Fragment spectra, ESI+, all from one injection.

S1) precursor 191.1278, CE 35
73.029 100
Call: Likely formula C9H18O4 ([M+H]+, ion C9H19O4+). Class: Carboxylic acids and derivatives. Estimated probability 0.95. Elutes at 520 s.
Possible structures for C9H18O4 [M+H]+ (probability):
- 2-(2-butoxyethoxy)ethyl formate, CCCCOCCOCCOC=O, p=26%
- not listed, p=74%
Peak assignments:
- 73.029 = C3H5O2+

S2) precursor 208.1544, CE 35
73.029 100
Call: Composition C9H22NO4+; not identified further. Class: Carboxylic acids and derivatives. Estimated probability 1.00. Elutes at 522 s.
Peak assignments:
- 73.029 = C3H5O2+

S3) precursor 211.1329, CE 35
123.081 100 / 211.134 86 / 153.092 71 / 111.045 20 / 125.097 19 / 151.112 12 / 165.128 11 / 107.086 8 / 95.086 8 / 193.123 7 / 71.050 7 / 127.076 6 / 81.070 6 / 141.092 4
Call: Composition C12H19O3+; not identified further. Estimated probability 1.00. Elutes at 523 s.
Peak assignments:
- 211.134 = C12H19O3+ (precursor)
- 193.123 = C12H17O2+ (H2O lost)
- 165.128 = C11H17O+ (CH2O2 lost)
- 153.092 = C9H13O2+ (C3H6O lost)
- 151.112 = C10H15O+ (C2H4O2 lost)
- 141.092 = C8H13O2+ (C4H6O lost)
- 127.076 = C7H11O2+ (C5H8O lost)
- 125.097 = C8H13O+ (C4H6O2 lost)
- 123.081 = C8H11O+ (C4H8O2 lost)
- 111.045 = C6H7O2+
- 107.086 = C8H11+
- 95.086 = C7H11+
- 81.070 = C6H9+
- 71.050 = C4H7O+

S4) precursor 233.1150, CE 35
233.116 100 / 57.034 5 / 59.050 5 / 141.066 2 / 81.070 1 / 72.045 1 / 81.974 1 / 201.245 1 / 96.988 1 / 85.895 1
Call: Composition C12H18NaO3+; not identified further. This ion alone may not settle the call. Estimated probability 0.97. Elutes at 524 s.
Peak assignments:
- 233.116 = C12H18NaO3+ (precursor)
- 81.070 = C6H9+
- 59.050 = C3H7O+
- 57.034 = C3H5O+

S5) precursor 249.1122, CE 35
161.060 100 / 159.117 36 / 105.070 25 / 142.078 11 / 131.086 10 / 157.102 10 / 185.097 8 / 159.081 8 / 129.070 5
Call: Likely formula C14H16O4 ([M+H]+, ion C14H17O4+). Estimated probability 0.95. Elutes at 527 s.
Peak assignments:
- 185.097 = C13H13O+ (CH2O2 + H2O lost)
- 161.060 = C10H9O2+ (C4H8O2 lost)
- 159.117 = C12H15+ (C2H2O4 lost)
- 159.081 = C11H11O+ (C3H6O3 lost)
- 157.102 = C12H13+ (C2H4O4 lost)
- 142.078 = C11H10+•
- 131.086 = C10H11+
- 129.070 = C10H9+
- 105.070 = C8H9+

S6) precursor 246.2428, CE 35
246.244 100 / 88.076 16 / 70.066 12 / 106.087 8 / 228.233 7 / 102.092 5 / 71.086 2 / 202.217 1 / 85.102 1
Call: Composition C14H32NO2+; not identified further. Estimated probability 1.00. Elutes at 535 s.
Peak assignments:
- 246.244 = C14H32NO2+ (precursor)
- 228.233 = C14H30NO+ (H2O lost)
- 202.217 = C12H28NO+ (C2H4O lost)
- 85.102 = C6H13+
- 71.086 = C5H11+

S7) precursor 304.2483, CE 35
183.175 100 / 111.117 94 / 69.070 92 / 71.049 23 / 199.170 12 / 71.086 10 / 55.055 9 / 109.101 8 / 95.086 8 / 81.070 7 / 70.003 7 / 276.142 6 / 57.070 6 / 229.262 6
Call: Composition C16H34NO4+; not identified further. Class: Carboxylic acids and derivatives. Estimated probability 1.00. Elutes at 538 s.
Peak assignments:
- 199.170 = C12H23O2+
- 183.175 = C12H23O+
- 111.117 = C8H15+
- 109.101 = C8H13+
- 95.086 = C7H11+
- 81.070 = C6H9+
- 71.086 = C5H11+
- 71.049 = C4H7O+
- 69.070 = C5H9+
- 57.070 = C4H9+
- 55.055 = C4H7+

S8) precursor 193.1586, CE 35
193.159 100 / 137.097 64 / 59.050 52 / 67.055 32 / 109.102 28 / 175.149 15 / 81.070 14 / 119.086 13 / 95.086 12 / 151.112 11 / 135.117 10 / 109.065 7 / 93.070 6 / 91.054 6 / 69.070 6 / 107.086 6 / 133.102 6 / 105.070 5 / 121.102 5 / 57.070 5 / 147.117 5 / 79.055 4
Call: Composition C13H21O+; not identified further. Estimated probability 1.00. Elutes at 548 s.
Peak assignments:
- 193.159 = C13H21O+ (precursor)
- 175.149 = C13H19+ (H2O lost)
- 151.112 = C10H15O+ (C3H6 lost)
- 147.117 = C11H15+ (C2H6O lost)
- 137.097 = C9H13O+ (C4H8 lost)
- 135.117 = C10H15+ (C3H6O lost)
- 133.102 = C10H13+ (C3H8O lost)
- 121.102 = C9H13+ (C4H8O lost)
- 119.086 = C9H11+ (C4H10O lost)
- 109.102 = C8H13+ (C5H8O lost)
- 109.065 = C7H9O+ (C6H12 lost)
- 107.086 = C8H11+ (C5H10O lost)
- 105.070 = C8H9+ (C5H12O lost)
- 95.086 = C7H11+ (C6H10O lost)
- 93.070 = C7H9+
- 91.054 = C7H7+
- 81.070 = C6H9+
- 79.055 = C6H7+
- 69.070 = C5H9+
- 67.055 = C5H7+
- 59.050 = C3H7O+
- 57.070 = C4H9+

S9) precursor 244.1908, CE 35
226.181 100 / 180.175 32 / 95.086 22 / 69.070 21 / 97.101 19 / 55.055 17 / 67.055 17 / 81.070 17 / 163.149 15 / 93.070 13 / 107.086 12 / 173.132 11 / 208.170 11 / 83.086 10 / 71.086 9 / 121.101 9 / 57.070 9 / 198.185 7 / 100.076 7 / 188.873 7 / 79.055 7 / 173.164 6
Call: Likely formula C13H25NO3 ([M+H]+, ion C13H26NO3+). Class: Fatty Acyls. Estimated probability 0.96. Elutes at 554 s.
Possible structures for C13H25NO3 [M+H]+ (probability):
- 13-amino-13-oxotridecanoic acid, NC(=O)CCCCCCCCCCCC(=O)O (in silico), p=21%
- not listed, p=79%
Peak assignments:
- 226.181 = C13H24NO2+ (H2O lost)
- 208.170 = C13H22NO+ (2 H2O lost)
- 180.175 = C12H22N+ (CH2O2 + H2O lost)
- 173.132 = C13H17+ (H9NO3 lost)
- 163.149 = C12H19+ (CH7NO3 lost)
- 121.101 = C9H13+
- 107.086 = C8H11+
- 100.076 = C5H10NO+
- 97.101 = C7H13+
- 95.086 = C7H11+
- 93.070 = C7H9+
- 83.086 = C6H11+
- 81.070 = C6H9+
- 79.055 = C6H7+
- 71.086 = C5H11+
- 69.070 = C5H9+
- 67.055 = C5H7+
- 57.070 = C4H9+
- 55.055 = C4H7+

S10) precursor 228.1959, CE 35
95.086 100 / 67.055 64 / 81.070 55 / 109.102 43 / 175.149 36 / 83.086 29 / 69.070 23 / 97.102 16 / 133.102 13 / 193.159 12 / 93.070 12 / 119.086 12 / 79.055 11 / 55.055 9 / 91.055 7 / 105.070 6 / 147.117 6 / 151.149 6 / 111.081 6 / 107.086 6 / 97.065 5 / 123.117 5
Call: Composition C13H26NO2+; not identified further. Estimated probability 1.00. Elutes at 555 s.
Peak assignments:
- 193.159 = C13H21O+ (H2O + NH3 lost)
- 175.149 = C13H19+ (2 H2O + NH3 lost)
- 151.149 = C11H19+ (C2H7NO2 lost)
- 147.117 = C11H15+ (C2H11NO2 lost)
- 133.102 = C10H13+ (C3H13NO2 lost)
- 123.117 = C9H15+
- 119.086 = C9H11+
- 111.081 = C7H11O+
- 109.102 = C8H13+
- 107.086 = C8H11+
- 105.070 = C8H9+
- 97.102 = C7H13+
- 97.065 = C6H9O+
- 95.086 = C7H11+
- 93.070 = C7H9+
- 91.055 = C7H7+
- 83.086 = C6H11+
- 81.070 = C6H9+
- 79.055 = C6H7+
- 69.070 = C5H9+
- 67.055 = C5H7+
- 55.055 = C4H7+

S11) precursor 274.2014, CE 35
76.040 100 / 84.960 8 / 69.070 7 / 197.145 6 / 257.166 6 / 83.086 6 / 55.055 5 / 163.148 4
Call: Likely formula C14H27NO4 ([M+H]+, ion C14H28NO4+). Class: Carboxylic acids and derivatives. Estimated probability 0.96. Elutes at 555 s.
Peak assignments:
- 163.148 = C12H19+
- 83.086 = C6H11+
- 76.040 = C2H6NO2+
- 69.070 = C5H9+
- 55.055 = C4H7+

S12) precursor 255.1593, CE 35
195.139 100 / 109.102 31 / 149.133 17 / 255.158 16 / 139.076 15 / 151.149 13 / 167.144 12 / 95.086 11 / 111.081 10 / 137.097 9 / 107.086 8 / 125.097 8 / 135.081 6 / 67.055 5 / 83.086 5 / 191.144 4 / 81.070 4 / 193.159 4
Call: Composition C14H23O4+; not identified further. Estimated probability 0.99. Elutes at 556 s.
Peak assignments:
- 255.158 = C14H23O4+ (precursor)
- 195.139 = C12H19O2+ (C2H4O2 lost)
- 193.159 = C13H21O+ (CH2O3 lost)
- 191.144 = C13H19O+ (CH2O2 + H2O lost)
- 167.144 = C11H19O+ (C3H4O3 lost)
- 151.149 = C11H19+
- 149.133 = C11H17+
- 139.076 = C8H11O2+
- 137.097 = C9H13O+
- 135.081 = C9H11O+
- 125.097 = C8H13O+
- 111.081 = C7H11O+
- 109.102 = C8H13+
- 107.086 = C8H11+
- 95.086 = C7H11+
- 83.086 = C6H11+
- 81.070 = C6H9+
- 67.055 = C5H7+

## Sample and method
Organism: Vibrio cholerae
Acquired on: Thermo Fusion Orbitrap
Material: bacterial cells
Method: rp pos
Strain: N16961 background
Title: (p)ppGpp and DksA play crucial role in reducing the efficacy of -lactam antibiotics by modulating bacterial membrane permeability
